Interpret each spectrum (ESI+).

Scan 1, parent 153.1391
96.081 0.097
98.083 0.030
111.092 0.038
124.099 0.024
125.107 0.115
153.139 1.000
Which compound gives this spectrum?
The ion is C9H17N2+. Class: Azepanes. Eluted at 11.1 min.
Peaks: 153.139: precursor | 125.107: C7H13N2+ (C2H4 lost) | 111.092: C6H11N2+ (C3H6 lost) | 96.081: C6H10N+ (C3H7N lost)

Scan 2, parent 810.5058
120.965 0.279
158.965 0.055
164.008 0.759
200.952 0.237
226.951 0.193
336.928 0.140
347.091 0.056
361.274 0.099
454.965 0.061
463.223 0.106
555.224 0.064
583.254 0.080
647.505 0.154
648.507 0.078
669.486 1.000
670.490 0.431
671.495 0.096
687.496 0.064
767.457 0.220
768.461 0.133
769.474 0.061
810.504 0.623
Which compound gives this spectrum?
Ion C45H74NNaO8P+, likely [M+Na]+ of C45H74NO8P; structure open. Class: Glycerophospholipids. Eluted at 12.3 min.
Peaks: 810.504: precursor | 769.474: C43H71NaO8P+ (C2H3N lost) | 767.457: C43H69NaO8P+ (C2H5N lost) | 647.505: C43H67O4+ | 361.274: C23H37O3+ | 347.091: C21H15O5+ | 164.008: C2H8NNaO4P+

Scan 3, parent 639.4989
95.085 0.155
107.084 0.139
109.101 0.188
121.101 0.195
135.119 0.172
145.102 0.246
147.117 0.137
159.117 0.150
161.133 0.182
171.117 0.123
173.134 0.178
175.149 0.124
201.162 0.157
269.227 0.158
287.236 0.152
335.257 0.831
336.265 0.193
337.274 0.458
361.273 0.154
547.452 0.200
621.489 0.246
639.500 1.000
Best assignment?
The ion is C41H67O5+. Class: Glycerolipids. Eluted at 10.0 min.
Peaks: 639.500: precursor | 621.489: C41H65O4+ (H2O lost) | 547.452: C38H59O2+ (C3H8O3 lost) | 361.273: C23H37O3+ | 337.274: C21H37O3+ | 336.265: C21H36O3+• | 335.257: C21H35O3+ | 287.236: C20H31O+ | 269.227: C20H29+ | 171.117: C13H15+ | 161.133: C12H17+ | 159.117: C12H15+ | 147.117: C11H15+ | 145.102: C11H13+ | 121.101: C9H13+ | 109.101: C8H13+ | 107.084: C8H11+ | 95.085: C7H11+

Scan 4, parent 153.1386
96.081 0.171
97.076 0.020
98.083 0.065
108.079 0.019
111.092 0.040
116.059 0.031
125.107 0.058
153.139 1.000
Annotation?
The ion is C9H17N2+. Class: Azepanes. Eluted at 12.2 min.
Peaks: 153.139: precursor | 125.107: C7H13N2+ (C2H4 lost) | 111.092: C6H11N2+ (C3H6 lost) | 97.076: C5H9N2+ (C4H8 lost) | 96.081: C6H10N+ (C3H7N lost)

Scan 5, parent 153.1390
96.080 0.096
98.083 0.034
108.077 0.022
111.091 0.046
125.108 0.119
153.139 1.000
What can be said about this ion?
The ion is C9H17N2+. Class: Azepanes. Eluted at 11.7 min.
Peaks: 153.139: precursor | 125.108: C7H13N2+ (C2H4 lost) | 111.091: C6H11N2+ (C3H6 lost) | 96.080: C6H10N+ (C3H7N lost)

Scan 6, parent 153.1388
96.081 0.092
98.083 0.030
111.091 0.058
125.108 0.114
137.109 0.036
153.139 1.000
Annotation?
The ion is C9H17N2+. Class: Azepanes. Eluted at 12.2 min.
Peaks: 153.139: precursor | 125.108: C7H13N2+ (C2H4 lost) | 111.091: C6H11N2+ (C3H6 lost) | 96.081: C6H10N+ (C3H7N lost)

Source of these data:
Organism: Kyphosus sandwicensis
MS platform: maXis
Preparation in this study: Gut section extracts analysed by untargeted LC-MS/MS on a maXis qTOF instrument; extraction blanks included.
Sample: setting: farmed; treatment: Sargassum diet; material: stomach
Data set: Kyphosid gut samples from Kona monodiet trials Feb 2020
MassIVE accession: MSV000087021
